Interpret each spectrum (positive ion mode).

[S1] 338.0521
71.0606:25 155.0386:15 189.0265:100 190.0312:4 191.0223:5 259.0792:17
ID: famotidine, NC(N)=Nc1nc(CSCCC(N)=NS(N)(=O)=O)cs1; C8H15N7O2S3, [M+H]+. No standard was run. Likely class: Azoles. Estimated probability 0.95. Retention 0.6 min.
Annotated peaks: 259.0792 C8H15N6S2+ (HNO2S lost); 189.0265 C5H9N4S2+ (C3H7N3O2S lost); 155.0386 C5H7N4S+ (C3H9N3O2S2 lost); 71.0606 C3H7N2+
Chance of each structure for C8H15N7O2S3 [M+H]+: famotidine, NC(N)=Nc1nc(CSCCC(N)=NS(N)(=O)=O)cs1: 0.95; not listed: 0.05

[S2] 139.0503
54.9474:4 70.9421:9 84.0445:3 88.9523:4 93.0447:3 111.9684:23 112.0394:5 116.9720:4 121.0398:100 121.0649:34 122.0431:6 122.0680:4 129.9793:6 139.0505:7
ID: Likely formula C6H6N2O2 ([M+H]+, ion C6H7N2O2+). Estimated probability 0.96. Retention 0.3 min.
Annotated peaks: 139.0505 precursor; 121.0398 C6H5N2O+ (H2O lost); 112.0394 C5H6NO2+ (HCN lost)
Chance of each structure for C6H6N2O2 [M+H]+: Urocanic acid, O=C(O)C=Cc1cnc[nH]1: 0.37; 2-aminonicotinic acid, Nc1ncccc1C(=O)O: 0.14; not listed: 0.49

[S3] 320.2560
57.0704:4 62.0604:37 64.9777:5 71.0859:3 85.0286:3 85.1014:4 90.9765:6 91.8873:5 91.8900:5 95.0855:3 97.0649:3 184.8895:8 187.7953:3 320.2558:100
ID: The ion is C18H35NNaO2+. Another ion of the same compound would help confirm this. Estimated probability 0.98. Retention 5.6 min.
Annotated peaks: 320.2558 precursor; 97.0649 C6H9O+; 95.0855 C7H11+; 85.1014 C6H13+; 85.0286 C4H5O2+; 71.0859 C5H11+; 62.0604 C2H8NO+; 57.0704 C4H9+

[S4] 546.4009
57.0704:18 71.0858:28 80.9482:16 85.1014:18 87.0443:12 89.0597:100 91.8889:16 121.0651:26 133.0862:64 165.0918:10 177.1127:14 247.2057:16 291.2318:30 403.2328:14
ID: Likely formula C29H52O8 ([M+NH4]+, ion C29H56NO8+). Likely class: Phenol ethers. Estimated probability 0.95. Retention 5.8 min.
Annotated peaks: 403.2328 C20H35O8+ (C9H21N lost); 291.2318 C19H31O2+; 247.2057 C17H27O+; 165.0918 C10H13O2+; 121.0651 C8H9O+; 87.0443 C4H7O2+; 85.1014 C6H13+; 71.0858 C5H11+; 57.0704 C4H9+
Chance of each structure for C29H52O8 [M+NH4]+: CCCCCCCCCc1ccc(OCCOCCOCCOCCOCCOCCOCCO)cc1: 0.49; CCCCCCC(C)(C)c1ccc(OCCOCCOCCOCCOCCOCCOCCO)cc1: 0.06; CCC(C)CCC(CC)c1ccc(OCCOCCOCCOCCOCCOCCOCCO)cc1: 0.05; CC(C)CCCCCCc1ccc(OCCOCCOCCOCCOCCOCCOCCO)cc1: 0.03; not listed: 0.37

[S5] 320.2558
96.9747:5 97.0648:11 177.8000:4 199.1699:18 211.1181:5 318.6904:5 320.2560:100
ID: No annotation. Retention 5.0 min.

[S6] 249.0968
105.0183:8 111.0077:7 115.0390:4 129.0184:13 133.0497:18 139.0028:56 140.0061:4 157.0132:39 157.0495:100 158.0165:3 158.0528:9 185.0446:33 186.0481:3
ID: Likely formula C10H16O7 ([M+H]+, ion C10H17O7+). Likely class: Carboxylic acids and derivatives. Estimated probability 1.00. Retention 2.6 min.
Annotated peaks: 185.0446 C8H9O5+ (C2H8O2 lost); 157.0495 C7H9O4+ (C3H8O3 lost); 133.0497 C5H9O4+ (C5H8O3 lost); 129.0184 C5H5O4+ (C5H12O3 lost); 111.0077 C5H3O3+ (C5H14O4 lost); 105.0183 C3H5O4+ (C7H12O3 lost)
Chance of each structure for C10H16O7 [M+H]+: 5-ethoxy-3-ethoxycarbonyl-3-hydroxy-5-oxopentanoic acid, CCOC(=O)CC(O)(CC(=O)O)C(=O)OCC: 0.30; CCOC(=O)CC(O)(CC(=O)OCC)C(=O)O: 0.29; 2-ethoxy-2-(2-ethoxy-2-oxoethyl)butanedioic acid, CCOC(=O)CC(CC(=O)O)(OCC)C(=O)O: 0.05; not listed: 0.36

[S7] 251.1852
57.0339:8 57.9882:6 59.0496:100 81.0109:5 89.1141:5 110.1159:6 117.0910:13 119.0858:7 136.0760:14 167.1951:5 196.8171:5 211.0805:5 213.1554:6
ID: Likely formula C12H26O5 ([M+H]+, ion C12H27O5+). Likely class: Organooxygen compounds. Estimated probability 0.95. Retention 2.8 min.
Annotated peaks: 119.0858 C9H11+ (C3H16O5 lost); 117.0910 C6H13O2+ (C6H14O3 lost); 59.0496 C3H7O+ (C9H20O4 lost); 57.0339 C3H5O+ (C9H22O4 lost)
Chance of each structure for C12H26O5 [M+H]+: Tetrapropylene glycol, CC(O)COC(C)COC(C)COC(C)CO: 0.48; CC(O)COCC(C)OC(C)COCC(C)O: 0.06; 3-[3-[3-(3-hydroxypropoxy)propoxy]propoxy]propan-1-ol, OCCCOCCCOCCCOCCCO: 0.05; CC(O)COC(C)COCC(C)OCC(C)O: 0.03; not listed: 0.38

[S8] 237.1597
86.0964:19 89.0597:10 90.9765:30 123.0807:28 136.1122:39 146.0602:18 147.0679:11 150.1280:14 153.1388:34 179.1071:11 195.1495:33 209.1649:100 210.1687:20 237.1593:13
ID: The ion is C13H21N2O2+. Estimated probability 0.93. Retention 3.3 min.
Annotated peaks: 237.1593 precursor; 209.1649 C12H21N2O+ (CO lost); 195.1495 C11H19N2O+ (C2H2O lost); 179.1071 C11H15O2+ (C2H6N2 lost); 153.1388 C9H17N2+ (C4H4O2 lost); 150.1280 C10H16N+ (C3H5NO2 lost); 147.0679 C9H9NO+•; 136.1122 C9H14N+ (C4H7NO2 lost); 123.0807 C8H11O+ (C5H10N2O lost); 86.0964 C5H12N+ (C8H9NO2 lost)

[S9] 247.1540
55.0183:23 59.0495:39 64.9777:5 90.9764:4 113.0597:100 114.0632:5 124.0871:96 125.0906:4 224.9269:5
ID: The ion is C12H23O5+. Another ion of the same compound would help confirm this. Estimated probability 0.98. Retention 3.4 min.
Annotated peaks: 113.0597 C6H9O2+ (C6H14O3 lost); 59.0495 C3H7O+ (C9H16O4 lost); 55.0183 C3H3O+ (C9H20O4 lost)

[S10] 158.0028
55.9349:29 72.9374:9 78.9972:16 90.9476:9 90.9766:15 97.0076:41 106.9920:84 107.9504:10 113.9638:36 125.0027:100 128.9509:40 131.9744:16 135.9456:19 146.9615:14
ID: No confident match or formula. Retention 2.9 min.

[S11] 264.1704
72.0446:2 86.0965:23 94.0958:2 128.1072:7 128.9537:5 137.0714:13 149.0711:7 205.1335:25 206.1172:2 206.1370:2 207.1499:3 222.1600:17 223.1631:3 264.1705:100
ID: The ion is C14H22N3O2+. Another ion of the same compound would help confirm this. Estimated probability 0.95. Retention 2.5 min.
Annotated peaks: 264.1705 precursor; 222.1600 C12H20N3O+ (C2H2O lost); 207.1499 C12H19N2O+ (C2H3NO lost); 206.1172 C12H16NO2+ (C2H6N2 lost); 205.1335 C12H17N2O+ (C2H5NO lost); 149.0711 C8H9N2O+ (C6H13NO lost); 137.0714 C7H9N2O+ (C7H13NO lost); 128.1072 C7H14NO+ (C7H8N2O lost); 86.0965 C5H12N+ (C9H10N2O2 lost); 72.0446 C3H6NO+ (C11H16N2O lost)

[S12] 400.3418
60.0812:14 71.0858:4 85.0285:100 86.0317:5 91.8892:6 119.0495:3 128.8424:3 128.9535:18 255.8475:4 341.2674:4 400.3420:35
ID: acylcarnitine; CAR 16:0; C23H45NO4; [M+H]+. Retention 5.4 min.
Annotated peaks: 400.3420 precursor; 85.0285 C4H5O2+; 71.0858 C5H11+; 60.0812 C3H10N+

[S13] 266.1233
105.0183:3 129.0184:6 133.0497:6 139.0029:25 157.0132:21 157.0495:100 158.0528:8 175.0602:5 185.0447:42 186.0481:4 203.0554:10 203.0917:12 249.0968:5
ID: Likely formula C10H16O7 ([M+NH4]+, ion C10H20NO7+). Likely class: Carboxylic acids and derivatives. Estimated probability 1.00. Retention 2.7 min.
Annotated peaks: 249.0968 C10H17O7+ (NH3 lost); 203.0917 C9H15O5+ (CH5NO2 lost); 203.0554 C8H11O6+ (C2H9NO lost); 185.0447 C8H9O5+ (C2H11NO2 lost); 175.0602 C7H11O5+ (C3H9NO2 lost); 157.0495 C7H9O4+ (C3H11NO3 lost); 133.0497 C5H9O4+ (C5H11NO3 lost); 129.0184 C5H5O4+ (C5H15NO3 lost)
Chance of each structure for C10H16O7 [M+NH4]+: CCOC(=O)CC(O)(CC(=O)OCC)C(=O)O: 0.24; 5-ethoxy-3-ethoxycarbonyl-3-hydroxy-5-oxopentanoic acid, CCOC(=O)CC(O)(CC(=O)O)C(=O)OCC: 0.18; 2-ethoxy-3-(2-ethoxy-2-oxoethyl)butanedioic acid, CCOC(=O)CC(C(=O)O)C(OCC)C(=O)O: 0.04; 2-ethoxy-2-(2-ethoxy-2-oxoethyl)butanedioic acid, CCOC(=O)CC(CC(=O)O)(OCC)C(=O)O: 0.03; not listed: 0.51

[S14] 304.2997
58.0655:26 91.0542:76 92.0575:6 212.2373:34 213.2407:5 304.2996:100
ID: The ion is C21H38N+. Likely class: Benzene and substituted derivatives. Estimated probability 1.00. Retention 5.0 min.
Annotated peaks: 304.2996 precursor; 212.2373 C14H30N+ (C7H8 lost); 91.0542 C7H7+; 58.0655 C3H8N+

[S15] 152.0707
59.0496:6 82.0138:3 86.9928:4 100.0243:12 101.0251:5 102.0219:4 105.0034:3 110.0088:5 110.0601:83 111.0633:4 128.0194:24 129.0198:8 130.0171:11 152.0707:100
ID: Acetaminophen, CC(=O)Nc1ccc(O)cc1; C8H9NO2, [M+H]+. No standard was run. Likely class: Phenols. Estimated probability 0.93. Retention 0.7 min.
Annotated peaks: 152.0707 precursor; 110.0601 C6H8NO+ (C2H2O lost); 59.0496 C3H7O+ (C5H3NO lost)
Chance of each structure for C8H9NO2 [M+H]+: Acetaminophen, CC(=O)Nc1ccc(O)cc1: 0.93; not listed: 0.07

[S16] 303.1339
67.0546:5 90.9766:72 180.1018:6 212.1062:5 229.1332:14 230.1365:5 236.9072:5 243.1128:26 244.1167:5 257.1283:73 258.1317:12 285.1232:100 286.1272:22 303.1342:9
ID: Likely formula C16H18N2O4 ([M+H]+, ion C16H19N2O4+). Estimated probability 0.95. Retention 3.5 min.
Annotated peaks: 303.1342 precursor; 285.1232 C16H17N2O3+ (H2O lost); 257.1283 C15H17N2O2+ (CH2O2 lost); 243.1128 C14H15N2O2+ (C2H4O2 lost); 229.1332 C14H17N2O+ (C2H2O3 lost); 212.1062 C14H14NO+ (C2H5NO3 lost); 180.1018 C10H14NO2+ (C6H5NO2 lost); 67.0546 C5H7+

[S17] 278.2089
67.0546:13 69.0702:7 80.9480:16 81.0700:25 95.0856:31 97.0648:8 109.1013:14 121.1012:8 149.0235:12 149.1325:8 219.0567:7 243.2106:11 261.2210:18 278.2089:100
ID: The ion is C15H29NNaO2+. Another ion of the same compound would help confirm this. Estimated probability 0.98. Retention 4.8 min.
Annotated peaks: 278.2089 precursor; 149.1325 C11H17+ (C4H12NNaO2 lost); 121.1012 C9H13+ (C6H16NNaO2 lost); 109.1013 C8H13+ (C7H16NNaO2 lost); 97.0648 C6H9O+ (C9H20NNaO lost); 95.0856 C7H11+ (C8H18NNaO2 lost); 81.0700 C6H9+ (C9H20NNaO2 lost); 69.0702 C5H9+; 67.0546 C5H7+

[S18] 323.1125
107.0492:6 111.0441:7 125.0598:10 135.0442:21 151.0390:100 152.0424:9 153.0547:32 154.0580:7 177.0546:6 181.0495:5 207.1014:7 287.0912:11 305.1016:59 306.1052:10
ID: The ion is C16H19O7+. Estimated probability 0.99. Retention 2.3 min.
Annotated peaks: 305.1016 C16H17O6+ (H2O lost); 287.0912 C16H15O5+ (2 H2O lost); 207.1014 C12H15O3+ (C4H4O4 lost); 181.0495 C9H9O4+ (C7H10O3 lost); 177.0546 C10H9O3+ (C6H10O4 lost); 153.0547 C8H9O3+ (C8H10O4 lost); 151.0390 C8H7O3+ (C8H12O4 lost); 135.0442 C8H7O2+ (C8H12O5 lost); 125.0598 C7H9O2+ (C9H10O5 lost); 111.0441 C6H7O2+; 107.0492 C7H7O+

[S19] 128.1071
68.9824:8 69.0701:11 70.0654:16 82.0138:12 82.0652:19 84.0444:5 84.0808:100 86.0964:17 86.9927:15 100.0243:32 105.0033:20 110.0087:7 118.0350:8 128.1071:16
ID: The ion is C7H14NO+. Estimated probability 1.00. Retention 0.3 min.
Annotated peaks: 128.1071 precursor; 86.0964 C5H12N+ (C2H2O lost); 84.0808 C5H10N+ (C2H4O lost); 84.0444 C4H6NO+ (C3H8 lost); 82.0652 C5H8N+ (C2H6O lost); 70.0654 C4H8N+ (C3H6O lost); 69.0701 C5H9+ (C2H5NO lost)

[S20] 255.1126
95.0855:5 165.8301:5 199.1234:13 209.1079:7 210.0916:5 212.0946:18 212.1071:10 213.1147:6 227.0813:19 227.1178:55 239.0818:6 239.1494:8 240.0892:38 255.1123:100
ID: The ion is C15H15N2O2+. Estimated probability 0.99. Retention 4.1 min.
Annotated peaks: 255.1123 precursor; 240.0892 C14H12N2O2+•; 239.0818 C14H11N2O2+ (CH4 lost); 227.1178 C14H15N2O+ (CO lost); 227.0813 C13H11N2O2+ (C2H4 lost); 213.1147 C14H15NO+•; 212.1071 C14H14NO+ (HNCO lost); 212.0946 C13H12N2O+•; 210.0916 C14H12NO+ (CH3NO lost); 209.1079 C14H13N2+ (CH2O2 lost); 199.1234 C13H15N2+ (C2O2 lost); 95.0855 C7H11+ (C8H4N2O2 lost)

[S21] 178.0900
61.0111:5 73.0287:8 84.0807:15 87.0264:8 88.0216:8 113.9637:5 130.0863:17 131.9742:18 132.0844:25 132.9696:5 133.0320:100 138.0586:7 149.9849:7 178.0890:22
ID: Likely formula C7H15NO2S ([M+H]+, ion C7H16NO2S+). Likely class: Carboxylic acids and derivatives. Estimated probability 0.96. Retention 0.4 min.
Annotated peaks: 178.0890 precursor; 138.0586 C4H12NO2S+ (C3H4 lost); 133.0320 C5H9O2S+ (C2H7N lost); 132.0844 C6H14NS+ (CH2O2 lost); 130.0863 C6H12NO2+ (CH4S lost); 88.0216 C3H6NS+ (C4H10O2 lost); 87.0264 C4H7S+ (C3H9NO2 lost); 84.0807 C5H10N+ (C2H6O2S lost); 73.0287 C3H5O2+ (C4H11NS lost); 61.0111 C2H5S+ (C5H11NO2 lost)
Chance of each structure for C7H15NO2S [M+H]+: 2-(dimethylamino)-4-methylsulfanylbutanoic acid, CSCCC(C(=O)O)N(C)C: 0.35; 2-(ethylamino)-4-methylsulfanylbutanoic acid, CCNC(CCSC)C(=O)O: 0.06; not listed: 0.59

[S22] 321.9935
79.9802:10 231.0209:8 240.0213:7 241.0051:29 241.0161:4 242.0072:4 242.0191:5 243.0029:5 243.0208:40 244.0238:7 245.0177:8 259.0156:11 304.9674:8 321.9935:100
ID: The ion is C14H9ClNO4S+. Estimated probability 0.95. Retention 3.0 min.
Annotated peaks: 321.9935 precursor; 259.0156 C14H8ClO3+ (HNOS lost); 243.0208 C14H8ClO2+ (HNO2S lost); 240.0213 C14H7ClNO+ (H2O3S lost); 231.0209 C13H8ClO2+ (CHNO2S lost)
Chance of each structure for C14H10ClNO5S [M+H-H2O]+: 2-(4-chloro-3-sulfamoylbenzoyl)benzoic acid, NS(=O)(=O)c1cc(C(=O)c2ccccc2C(=O)O)ccc1Cl: 0.28; not listed: 0.72

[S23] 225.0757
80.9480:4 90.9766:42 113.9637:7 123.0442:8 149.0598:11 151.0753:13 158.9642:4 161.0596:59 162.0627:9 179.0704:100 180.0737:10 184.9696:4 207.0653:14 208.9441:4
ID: Likely formula C11H12O5 ([M+H]+, ion C11H13O5+). Estimated probability 0.96. Retention 1.7 min.
Annotated peaks: 207.0653 C11H11O4+ (H2O lost); 179.0704 C10H11O3+ (CH2O2 lost); 161.0596 C10H9O2+ (CH2O2 + H2O lost); 151.0753 C9H11O2+ (C2H2O3 lost); 149.0598 C9H9O2+ (C2H4O3 lost); 123.0442 C7H7O2+ (C4H6O3 lost)

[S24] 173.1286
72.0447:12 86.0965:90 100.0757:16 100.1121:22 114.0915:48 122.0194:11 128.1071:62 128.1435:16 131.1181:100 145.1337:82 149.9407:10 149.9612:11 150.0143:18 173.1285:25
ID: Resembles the [M+H]+ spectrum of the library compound (CCC(=O)NCCCCCNC(C)=O, m/z 201.1598); the precursor differs by -C2H4. Formula C8H16N2O2, [M+H]+. The formula is firmer than the structure. Retention 0.6 min.
Annotated peaks: 173.1285 precursor; 145.1337 C7H17N2O+ (CO lost); 131.1181 C6H15N2O+ (C2H2O lost); 128.1071 C7H14NO+ (CH3NO lost); 114.0915 C6H12NO+ (C2H5NO lost); 100.0757 C5H10NO+ (C3H7NO lost); 86.0965 C5H12N+ (C3H5NO2 lost); 72.0447 C3H6NO+ (C5H11NO lost)

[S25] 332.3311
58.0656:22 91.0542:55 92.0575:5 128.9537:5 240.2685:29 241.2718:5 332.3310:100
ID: The ion is C23H42N+. Likely class: Benzene and substituted derivatives. Estimated probability 1.00. Retention 5.4 min.
Annotated peaks: 332.3310 precursor; 240.2685 C16H34N+ (C7H8 lost); 91.0542 C7H7+; 58.0656 C3H8N+

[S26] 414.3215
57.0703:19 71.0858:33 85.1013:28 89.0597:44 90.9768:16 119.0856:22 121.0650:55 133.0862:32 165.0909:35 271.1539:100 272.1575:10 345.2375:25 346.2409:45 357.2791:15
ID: Likely formula C23H40O5 ([M+NH4]+, ion C23H44NO5+). Estimated probability 0.96. Retention 5.9 min.
Annotated peaks: 271.1539 C14H23O5+ (C9H21N lost); 165.0909 C10H13O2+; 121.0650 C8H9O+; 119.0856 C9H11+; 85.1013 C6H13+; 71.0858 C5H11+; 57.0703 C4H9+
Chance of each structure for C23H40O5 [M+NH4]+: nonoxynol 4, CCCCCCCCCc1ccc(OCCOCCOCCOCCO)cc1: 0.06; CCCCCCC(C)(C)c1ccc(OCCOCCOCCOCCO)cc1: 0.04; not listed: 0.90

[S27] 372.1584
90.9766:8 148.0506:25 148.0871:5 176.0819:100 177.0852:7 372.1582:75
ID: Trazodone, O=c1n(CCCN2CCN(c3cccc(Cl)c3)CC2)nc2ccccn12; C19H22ClN5O, [M+H]+. No standard was run. Likely class: Diazinanes. Estimated probability 0.99. Retention 3.2 min.
Annotated peaks: 372.1582 precursor; 176.0819 C9H10N3O+ (C10H13ClN2 lost); 148.0871 C8H10N3+; 148.0506 C7H6N3O+
Chance of each structure for C19H22ClN5O [M+H]+: Trazodone, O=c1n(CCCN2CCN(c3cccc(Cl)c3)CC2)nc2ccccn12: 0.99; not listed: 0.01

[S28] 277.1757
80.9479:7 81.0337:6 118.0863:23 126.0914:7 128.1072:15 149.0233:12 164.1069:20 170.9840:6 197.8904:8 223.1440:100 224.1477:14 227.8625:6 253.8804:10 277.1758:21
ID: Likely formula C12H24N2O5 ([M+H]+, ion C12H25N2O5+). Likely class: Organooxygen compounds. Estimated probability 0.91. Retention 0.3 min.
Annotated peaks: 277.1758 precursor; 223.1440 C12H19N2O2+ (3 H2O lost); 164.1069 C10H14NO+ (C2H11NO4 lost); 149.0233 C8H5O3+ (C4H20N2O2 lost); 128.1072 C7H14NO+ (C5H11NO4 lost); 126.0914 C7H12NO+ (C5H13NO4 lost); 118.0863 C5H12NO2+ (C7H13NO3 lost); 81.0337 C5H5O+ (C7H20N2O4 lost)
Chance of each structure for C12H24N2O5 [M+H]+: CC(=O)NCCCCCNCC(=O)C(O)C(O)CO (in silico): 0.15; CC(=O)NCCCCCNCC1(O)OCC(O)C1O (in silico): 0.05; not listed: 0.80

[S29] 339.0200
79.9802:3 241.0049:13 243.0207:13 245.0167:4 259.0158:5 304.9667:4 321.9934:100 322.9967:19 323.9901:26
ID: Level 2: chlorthalidone | C14H11ClN2O4S | [M+H]+ | NS(=O)(=O)c1cc(C2(O)NC(=O)c3ccccc32)ccc1Cl Stereochemistry is not determined. Compound class: Organoheterocyclic compounds > Isoindoles and derivatives. Retention 3.0 min.
Annotated peaks: 321.9934 C14H9ClNO4S+ (NH3 lost); 259.0158 C14H8ClO3+ (H4N2OS lost); 243.0207 C14H8ClO2+ (H4N2O2S lost)

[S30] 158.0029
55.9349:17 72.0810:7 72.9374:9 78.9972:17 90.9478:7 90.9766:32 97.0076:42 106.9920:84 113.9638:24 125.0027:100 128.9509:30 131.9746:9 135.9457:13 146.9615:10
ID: Unassigned. Retention 3.5 min.

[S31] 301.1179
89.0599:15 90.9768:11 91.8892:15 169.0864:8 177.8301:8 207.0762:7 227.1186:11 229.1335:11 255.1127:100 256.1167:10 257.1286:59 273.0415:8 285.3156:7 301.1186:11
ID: Likely formula C16H16N2O4 ([M+H]+, ion C16H17N2O4+). Estimated probability 0.77. Retention 3.4 min.
Annotated peaks: 301.1186 precursor; 257.1286 C15H17N2O2+ (CO2 lost); 255.1127 C15H15N2O2+ (CH2O2 lost); 229.1335 C14H17N2O+ (C2O3 lost); 227.1186 C14H15N2O+ (C2H2O3 lost); 207.0762 C10H11N2O3+ (C6H6O lost); 169.0864 C9H13O3+ (C7H4N2O lost)

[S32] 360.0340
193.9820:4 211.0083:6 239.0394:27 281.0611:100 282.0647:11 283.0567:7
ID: Neutral formula C8H15N7O2S3 ([M+Na]+); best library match famotidine, SMILES NC(N)=Nc1nc(CSCCC(N)=NS(N)(=O)=O)cs1. No standard was run, so an isomer is possible. (Organoheterocyclic compounds / Azoles). Retention 0.6 min.
Annotated peaks: 281.0611 C8H14N6NaS2+ (HNO2S lost); 239.0394 C7H12N4NaS2+ (CH3N3O2S lost); 211.0083 C5H8N4NaS2+ (C3H7N3O2S lost); 193.9820 C5H5N3NaS2+ (C3H10N4O2S lost)

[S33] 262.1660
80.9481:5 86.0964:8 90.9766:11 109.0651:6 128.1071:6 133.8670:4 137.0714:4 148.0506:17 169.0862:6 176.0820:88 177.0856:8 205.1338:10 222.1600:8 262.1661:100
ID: Likely formula C13H19N5O ([M+H]+, ion C13H20N5O+). Estimated probability 0.91. Retention 2.6 min.
Annotated peaks: 262.1661 precursor; 222.1600 C12H20N3O+ (CN2 lost); 205.1338 C12H17N2O+ (CH3N3 lost); 176.0820 C9H10N3O+ (C4H10N2 lost); 148.0506 C7H6N3O+ (C6H14N2 lost); 137.0714 C7H9N2O+ (C6H11N3 lost); 128.1071 C7H14NO+ (C6H6N4 lost); 109.0651 C7H9O+ (C6H11N5 lost); 86.0964 C5H12N+ (C8H8N4O lost)
Chance of each structure for C13H19N5O [M+H]+: O=c1n(CCCN2CCNCC2)nc2ccccn12 (in silico): 0.15; not listed: 0.85

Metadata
Source: Homo sapiens
Instrument: Q Exactive
Sample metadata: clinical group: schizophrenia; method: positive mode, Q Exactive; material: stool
Study: Schizophrenia and aging study
